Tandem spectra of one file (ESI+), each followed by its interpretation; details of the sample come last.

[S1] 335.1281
big peaks, 30-100%: 230.8740; 289.0860 [C19H13O3+ (C2H6O lost)]; 303.1013 [C20H15O3+ (CH4O lost)]; 304.1098 [C20H16O3+•]; 320.1058. mid-size peaks, 5-30%: 148.0720; 273.0922; 274.0981 [C19H14O2+•]; 275.0695 [C18H11O3+ (C3H8O lost)]; 277.1227 [C19H17O2+ (C2H2O2 lost)]; 305.0817; 319.0940.
Annotation?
Composition C21H19O4+; not identified further. Confidence 1.00.

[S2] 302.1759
big peaks, 30-100%: 135.0439 [C8H7O2+ (C10H17NO lost)]. mid-size peaks, 5-30%: 57.0697 [C4H9+]; 68.0618; 161.0598 [C10H9O2+ (C8H15NO lost)]; 167.1305. small peaks, 0-5%: 131.0489 [C9H7O+ (C9H17NO2 lost)]; 152.1070 [C9H14NO+ (C9H10O2 lost)]; 187.0755 [C12H11O2+ (C6H13NO lost)].
Which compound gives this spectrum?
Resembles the [M+H]+ spectrum of 4,5-Dihydropiperlonguminine (CC(C)CNC(=O)C=CCCc1ccc2c(c1)OCO2, m/z 276.1594); the precursor differs by +C2H2. (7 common, 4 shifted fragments) That gives C18H23NO3 ([M+H]+). Probably C2H2 more (two carbons and a double bond); the site is not known. The formula is firmer than the structure.

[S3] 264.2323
big peaks, 30-100%: 81.0695 [C6H9+ (C11H21NO lost)]; 121.1008 [C9H13+ (C8H17NO lost)]. mid-size peaks, 5-30%: 60.0441 [C2H6NO+]; 69.0695 [C5H9+ (C12H21NO lost)]; 93.0695 [C7H9+ (C10H21NO lost)]; 95.0851 [C7H11+ (C10H19NO lost)]; 107.0851 [C8H11+ (C9H19NO lost)]; 109.1008 [C8H13+ (C9H17NO lost)]; 123.1165 [C9H15+ (C8H15NO lost)]; 135.1163 [C10H15+ (C7H15NO lost)]; 149.1320 [C11H17+ (C6H13NO lost)]; 205.1947 [C15H25+ (C2H5NO lost)]; 264.2318 [precursor].
Best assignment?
Composition C17H30NO+; not identified further. Class: Prenol lipids. Confidence 1.00.
Chance of each structure for C17H29NO [M+H]+: 0.16 CC(=O)NC1(C)CCC(C(C)=CC=CC(C)C)CC1; 0.06 CC(=O)NC(C)(CCC=C(C)C)C1CC=C(C)CC1 (in silico); 0.04 CC(=O)NC12CCCC(C)(CCC3C1CC3(C)C)C2; 0.74 something else

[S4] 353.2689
big peaks, 30-100%: 67.0538 [C5H7+]; 79.0538 [C6H7+]; 81.0695 [C6H9+]; 93.0695 [C7H9+]; 95.0851 [C7H11+]; 107.0851 [C8H11+]; 109.1008 [C8H13+]; 121.1008 [C9H13+]; 135.1165 [C10H15+]. mid-size peaks, 5-30%: 69.0695 [C5H9+]; 105.0695 [C8H9+]; 119.0851 [C9H11+]; 123.1164 [C9H15+]; 131.0852 [C10H11+]; 133.1008 [C10H13+]; 145.1008 [C11H13+]; 147.1165 [C11H15+]; 149.1322 [C11H17+]; 159.1166 [C12H15+ (C9H22O4 lost)]; 161.1323 [C12H17+ (C9H20O4 lost)]; 173.1325 [C13H17+ (C8H20O4 lost)]; 261.2213 [C18H29O+ (C3H8O3 lost)].
Which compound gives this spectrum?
Composition C21H37O4+; not identified further. Class: Fatty Acyls. Confidence 1.00.

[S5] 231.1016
big peaks, 30-100%: 157.0644 [C11H9O+ (C3H6O2 lost)]; 158.0724 [C11H10O+•]; 172.0882 [C12H12O+•]; 173.0596 [C11H9O2+ (C3H6O lost)]; 187.0751 [C12H11O2+ (C2H4O lost)]; 188.0830 [C12H12O2+•]; 201.0907. mid-size peaks, 5-30%: 128.0617 [C10H8+•]; 129.0696 [C10H9+ (C4H6O3 lost)]; 130.0773; 143.0851 [C11H11+ (C3H4O3 lost)]; 145.0644 [C10H9O+ (C4H6O2 lost)]; 156.0560; 159.0805 [C11H11O+ (C3H4O2 lost)]; 170.0728 [C12H10O+•]; 171.0798 [C12H11O+ (C2H4O2 lost)]; 185.0587 [C12H9O2+ (C2H6O lost)]; 186.0672 [C12H10O2+•]; 201.0562; 203.1063 [C13H15O2+ (CO lost)]; 216.0776 [C13H12O3+•]; 231.1012 [precursor].
Annotation?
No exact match. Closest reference: 5-(3,4-dimethoxyphenyl)penta-2,4-dienoic acid, COc1ccc(C=CC=CC(=O)O)cc1OC ([M+H-H2O]+ 217.0859), shifted by +14.0157 (+CH2). 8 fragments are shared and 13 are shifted. Ion formula C14H15O3+. Treat the relationship as a lead only.

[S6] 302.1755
big peaks, 30-100%: 135.0436 [C8H7O2+ (C10H17NO lost)]. mid-size peaks, 5-30%: 57.0696 [C4H9+]; 68.0617; 161.0594 [C10H9O2+ (C8H15NO lost)]; 167.1302; 187.0751 [C12H11O2+ (C6H13NO lost)]. small peaks, 0-5%: 131.0488 [C9H7O+ (C9H17NO2 lost)]; 152.1066 [C9H14NO+ (C9H10O2 lost)].
What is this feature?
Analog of 4,5-Dihydropiperlonguminine (CC(C)CNC(=O)C=CCCc1ccc2c(c1)OCO2); mass difference +26.0157, +C2H2. (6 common, 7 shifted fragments) Ion C18H24NO3+, neutral C18H23NO3. Most simply C2H2 more (two carbons and a double bond), position undetermined. The formula is firmer than the structure.

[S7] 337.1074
big peaks, 30-100%: 135.0439 [C8H7O2+]; 185.0597 [C12H9O2+ (C8H8O3 lost)]; 231.0804 [C17H11O+ (C3H6O4 lost)]; 261.0906 [C18H13O2+ (C2H4O3 lost)]; 266.0572 [C16H10O4+•]; 289.0860 [C19H13O3+ (CH4O2 lost)]. mid-size peaks, 5-30%: 129.0697 [C10H9+]; 149.0596 [C9H9O2+ (C11H8O3 lost)]; 157.0644 [C11H9O+ (C9H8O4 lost)]; 173.0597 [C11H9O2+ (C9H8O3 lost)]; 187.0752 [C12H11O2+ (C8H6O3 lost)]; 203.0854 [C16H11+ (C4H6O5 lost)]; 209.0598 [C14H9O2+ (C6H8O3 lost)]; 215.0702 [C13H11O3+ (C7H6O2 lost)]; 219.0801 [C16H11O+ (C4H6O4 lost)]; 237.0545 [C15H9O3+ (C5H8O2 lost)]; 249.0909 [C17H13O2+ (C3H4O3 lost)]; 259.0751 [C18H11O2+ (C2H6O3 lost)]; 267.0650 [C16H11O4+ (C4H6O lost)]; 274.0624; 277.0859 [C18H13O3+ (C2H4O2 lost)]; 279.0653 [C17H11O4+ (C3H6O lost)].
Which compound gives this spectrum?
Sesamin, C20H18O6, [M+H-H2O]+, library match (level 2). SMILES c1cc2c(cc1C1OCC3C(c4ccc5c(c4)OCO5)OCC13)OCO2. Compound class: Furanoid lignans.

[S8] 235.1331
big peaks, 30-100%: 57.0696 [C4H9+ (C10H10O3 lost)]. mid-size peaks, 5-30%: 123.0436 [C7H7O2+ (C7H12O lost)]; 151.0750 [C9H11O2+ (C5H8O lost)]; 161.0594 [C10H9O2+ (C4H10O lost)]; 179.0700 [C10H11O3+ (C4H8 lost)]. small peaks, 0-5%: 43.0177 [C2H3O+ (C12H16O2 lost)]; 79.0539 [C6H7+ (C8H12O3 lost)]; 162.0674.
Identity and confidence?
Composition C14H19O3+; not identified further. Confidence 1.00.

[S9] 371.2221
big peaks, 30-100%: 69.0331 [C4H5O+]; 135.0437 [C8H7O2+]; 165.0544 [C9H9O3+]; 201.0909 [C13H13O2+ (C10H18O2 lost)]. mid-size peaks, 5-30%: 81.0695 [C6H9+]; 93.0693 [C7H9+]; 95.0852 [C7H11+]; 105.0695 [C8H9+]; 107.0487 [C7H7O+]; 107.0852 [C8H11+]; 109.0644 [C7H9O+]; 109.1008 [C8H13+]; 111.0436 [C6H7O2+]; 121.1007 [C9H13+]; 125.0593 [C7H9O2+]; 133.0279 [C8H5O2+]; 133.1010 [C10H13+]; 147.0801 [C10H11O+]; 149.0594 [C9H9O2+]; 173.0962 [C12H13O+ (C11H18O3 lost)]; 189.0910 [C12H13O2+ (C11H18O2 lost)]; 339.1951 [C22H27O3+ (CH4O lost)].
Which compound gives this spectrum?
Composition C23H31O4+; not identified further. Confidence 0.99.

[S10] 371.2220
big peaks, 30-100%: 165.0544 [C9H9O3+]. mid-size peaks, 5-30%: 69.0695 [C5H9+]; 81.0696 [C6H9+]; 93.0695 [C7H9+]; 95.0852 [C7H11+]; 101.0593 [C5H9O2+]; 107.0852 [C8H11+]; 109.1009 [C8H13+]; 111.1165 [C8H15+]; 123.1163 [C9H15+]; 133.0281 [C8H5O2+]; 133.1006 [C10H13+]; 135.0438 [C8H7O2+]; 135.0800 [C9H11O+]; 149.0595 [C9H9O2+]; 149.1325 [C11H17+]; 205.0862 [C12H13O3+ (C11H18O lost)]; 213.0912 [C14H13O2+ (C9H18O2 lost)]; 217.0861 [C13H13O3+ (C10H18O lost)]; 257.1173 [C16H17O3+ (C7H14O lost)]; 339.1957 [C22H27O3+ (CH4O lost)]; 357.2060 [C22H29O4+ (CH2 lost)].
Identity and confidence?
Composition C23H31O4+; not identified further. Confidence 0.99.

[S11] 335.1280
big peaks, 30-100%: 289.0860 [C19H13O3+ (C2H6O lost)]; 303.1015 [C20H15O3+ (CH4O lost)]; 304.1095 [C20H16O3+•]. mid-size peaks, 5-30%: 199.0747 [C13H11O2+ (C8H8O2 lost)]; 245.0954 [C18H13O+ (C3H6O3 lost)]; 246.1036 [C18H14O+•]; 260.0825; 261.0905 [C18H13O2+ (C3H6O2 lost)]; 262.0984 [C18H14O2+•]; 273.0908 [C19H13O2+ (C2H6O2 lost)]; 274.0987 [C19H14O2+•]; 275.0703 [C18H11O3+ (C3H8O lost)]; 277.0867; 277.1222 [C19H17O2+ (C2H2O2 lost)]; 288.0781 [C19H12O3+•]; 290.0937 [C19H14O3+•]; 305.0803 [C19H13O4+ (C2H6 lost)]; 305.1181; 306.0889 [C19H14O4+•]; 319.0965 [C20H15O4+ (CH4 lost)]; 320.1045 [C20H16O4+•]; 335.1278 [precursor].
Identity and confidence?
Composition C21H19O4+; not identified further. Confidence 1.00.

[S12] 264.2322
big peaks, 30-100%: 60.0441 [C2H6NO+]; 81.0695 [C6H9+ (C11H21NO lost)]; 121.1008 [C9H13+ (C8H17NO lost)]. mid-size peaks, 5-30%: 69.0695 [C5H9+ (C12H21NO lost)]; 93.0695 [C7H9+ (C10H21NO lost)]; 95.0852 [C7H11+ (C10H19NO lost)]; 107.0851 [C8H11+ (C9H19NO lost)]; 109.1008 [C8H13+ (C9H17NO lost)]; 123.1164 [C9H15+ (C8H15NO lost)]; 135.1165 [C10H15+ (C7H15NO lost)]; 149.1322 [C11H17+ (C6H13NO lost)]. small peaks, 0-5%: 205.1950 [C15H25+ (C2H5NO lost)].
What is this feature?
Composition C17H30NO+; not identified further. Class: Prenol lipids. Confidence 1.00.
Chance of each structure for C17H29NO [M+H]+: 0.16 CC(=O)NC1(C)CCC(C(C)=CC=CC(C)C)CC1; 0.06 CC(=O)NC(C)(CCC=C(C)C)C1CC=C(C)CC1 (in silico); 0.04 CC(=O)NC12CCCC(C)(CCC3C1CC3(C)C)C2; 0.74 something else

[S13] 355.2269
big peaks, 30-100%: 165.0546 [C9H9O3+ (C14H22 lost)]. mid-size peaks, 5-30%: 69.0695 [C5H9+]; 81.0696 [C6H9+]; 93.0696 [C7H9+]; 95.0852 [C7H11+]; 107.0853 [C8H11+]; 109.1009 [C8H13+]; 121.1008 [C9H13+]; 123.1165 [C9H15+]; 135.1166 [C10H15+]; 147.1166 [C11H15+]; 149.1324 [C11H17+]; 179.0703 [C10H11O3+ (C13H20 lost)]; 203.0706 [C12H11O3+ (C11H20 lost)]. small peaks, 0-5%: 67.0539 [C5H7+]; 308.9012.
Best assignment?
Composition C23H31O3+; not identified further. Confidence 1.00.

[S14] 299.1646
big peaks, 30-100%: 81.0696 [C6H9+]; 133.0280 [C8H5O2+ (C11H18O lost)]; 135.0437 [C8H7O2+ (C11H16O lost)]; 151.0386 [C8H7O3+ (C11H16 lost)]. mid-size peaks, 5-30%: 67.0539 [C5H7+]; 79.0538 [C6H7+]; 91.0539 [C7H7+]; 93.0696 [C7H9+]; 95.0853 [C7H11+]; 105.0695 [C8H9+ (C11H14O3 lost)]; 107.0488 [C7H7O+ (C12H16O2 lost)]; 107.0852 [C8H11+ (C11H12O3 lost)]; 123.0800 [C8H11O+ (C11H12O2 lost)]; 133.0646 [C9H9O+ (C10H14O2 lost)]; 147.0441 [C9H7O2+ (C10H16O lost)]; 147.0800 [C10H11O+ (C9H12O2 lost)]; 147.1164 [C11H15+ (C8H8O3 lost)]; 149.0594 [C9H9O2+ (C10H14O lost)]; 165.1274 [C11H17O+ (C8H6O2 lost)]; 189.0905 [C12H13O2+ (C7H10O lost)]; 201.0907 [C13H13O2+ (C6H10O lost)]; 299.1655 [precursor].
Best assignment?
Composition C19H23O3+; not identified further. Confidence 0.99.

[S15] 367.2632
big peaks, 30-100%: 81.0696 [C6H9+]; 93.0695 [C7H9+]; 95.0852 [C7H11+]; 105.0696 [C8H9+]; 107.0852 [C8H11+]; 109.1008 [C8H13+]; 119.0852 [C9H11+]; 121.1008 [C9H13+]; 131.0853 [C10H11+]; 133.1009 [C10H13+]; 143.0852 [C11H11+]; 145.1009 [C11H13+]; 157.1009 [C12H13+]; 159.1166 [C12H15+]; 161.0959 [C11H13O+]; 171.1165 [C13H15+ (C12H20O2 lost)]. mid-size peaks, 5-30%: 67.0539 [C5H7+]; 79.0539 [C6H7+]; 91.0539 [C7H7+]; 95.0489 [C6H7O+]; 147.1165 [C11H15+]; 173.1326 [C13H17+ (C12H18O2 lost)].
Which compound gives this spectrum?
Composition C25H35O2+; not identified further. Class: Prenol lipids. Confidence 0.99.
Chance of each structure: 0.19 CC(C=O)=CC=CC=C(C)C=CC=C(C)C=CC1C(C)=CC(O)CC1(C)C as [M+H]+; 0.08 CC(C=O)=CC=CC=C(C)C=CC=C(C)C=CC1(O)C(C)(C)CCCC1(C)O as [M+H-H2O]+; 0.73 something else

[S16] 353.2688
big peaks, 30-100%: 67.0539 [C5H7+]; 81.0695 [C6H9+]; 93.0695 [C7H9+]; 95.0851 [C7H11+]; 107.0851 [C8H11+]; 109.1007 [C8H13+]; 121.1008 [C9H13+]; 135.1164 [C10H15+]. mid-size peaks, 5-30%: 69.0695 [C5H9+]; 79.0539 [C6H7+]; 91.0539 [C7H7+]; 119.0851 [C9H11+]; 123.1164 [C9H15+]; 131.0851 [C10H11+]; 133.1008 [C10H13+]; 135.0437 [C8H7O2+]; 145.1009 [C11H13+]; 147.1165 [C11H15+]; 149.1321 [C11H17+]; 159.1165 [C12H15+ (C9H22O4 lost)]; 173.1321 [C13H17+ (C8H20O4 lost)]; 261.2212 [C18H29O+ (C3H8O3 lost)].
Annotation?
Composition C21H37O4+; not identified further. Class: Fatty Acyls. Confidence 1.00.

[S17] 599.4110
big peaks, 30-100%: 107.0854 [C8H11+]; 119.0850 [C9H11+]; 121.1009 [C9H13+]; 143.0854 [C11H11+]; 145.1010 [C11H13+]; 151.0750 [C9H11O2+]; 157.1010 [C12H13+]; 165.0908 [C10H13O2+]; 167.1065 [C10H15O2+]; 171.1164 [C13H15+]; 203.1428 [C14H19O+]; 221.1539 [C14H21O2+]; 233.1537 [C15H21O2+]. mid-size peaks, 5-30%: 93.0696 [C7H9+]; 105.0695 [C8H9+]; 123.0805 [C8H11O+]; 133.1007 [C10H13+]; 135.0800 [C9H11O+]; 159.1169 [C12H15+]; 161.0957 [C11H13O+]; 183.1170 [C14H15+]; 507.3481.
Which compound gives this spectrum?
Composition C40H55O4+; not identified further. Class: Prenol lipids. Confidence 0.99.

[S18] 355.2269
big peaks, 30-100%: 165.0546 [C9H9O3+ (C14H22 lost)]. mid-size peaks, 5-30%: 69.0695 [C5H9+]; 81.0696 [C6H9+]; 93.0695 [C7H9+]; 95.0852 [C7H11+]; 107.0852 [C8H11+]; 109.1009 [C8H13+]; 121.1008 [C9H13+]; 123.1165 [C9H15+]; 135.1166 [C10H15+]; 179.0705 [C10H11O3+ (C13H20 lost)]; 308.9012. small peaks, 0-5%: 147.1164 [C11H15+]; 149.1326 [C11H17+]; 191.1791 [C14H23+ (C9H8O3 lost)].
Which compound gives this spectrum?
Composition C23H31O3+; not identified further. Confidence 1.00.

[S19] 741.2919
big peaks, 30-100%: 135.0439 [C8H7O2+]; 151.0752 [C9H11O2+]; 173.0597 [C11H9O2+]; 185.0598 [C12H9O2+]; 189.0911 [C12H13O2+]; 201.0912 [C13H13O2+]. mid-size peaks, 5-30%: 143.0489 [C10H7O+]; 145.0646 [C10H9O+]; 174.0676 [C11H10O2+•]; 187.0755 [C12H11O2+]; 203.0704 [C12H11O3+]; 203.1068 [C13H15O2+]; 231.1020 [C14H15O3+]; 252.0782; 282.0894; 283.0972; 304.1102; 305.1182; 308.1048; 320.1049; 323.1284 [C20H19O4+]; 335.1284 [C21H19O4+].
What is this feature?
Composition C42H45O12+; not identified further. Class: Furanoid lignans. Confidence 0.98.
Chance of each structure for C21H22O6 [2M+H]+: 0.30 Planinin, COc1ccc(C2OCC3C(c4ccc5c(c4)OCO5)OCC23)cc1OC; 0.70 something else

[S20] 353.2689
big peaks, 30-100%: 67.0539 [C5H7+]; 79.0538 [C6H7+]; 81.0695 [C6H9+]; 93.0695 [C7H9+]; 95.0851 [C7H11+]; 107.0851 [C8H11+]; 109.1008 [C8H13+]; 121.1008 [C9H13+]; 135.1165 [C10H15+]. mid-size peaks, 5-30%: 69.0695 [C5H9+]; 105.0695 [C8H9+]; 119.0851 [C9H11+]; 123.1164 [C9H15+]; 131.0852 [C10H11+]; 133.1008 [C10H13+]; 145.1009 [C11H13+]; 147.1165 [C11H15+]; 149.1322 [C11H17+]; 159.1165 [C12H15+ (C9H22O4 lost)]; 163.1479 [C12H19+ (C9H18O4 lost)]; 173.1325 [C13H17+ (C8H20O4 lost)]; 261.2213 [C18H29O+ (C3H8O3 lost)].
Identity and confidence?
Composition C21H37O4+; not identified further. Class: Fatty Acyls. Confidence 1.00.
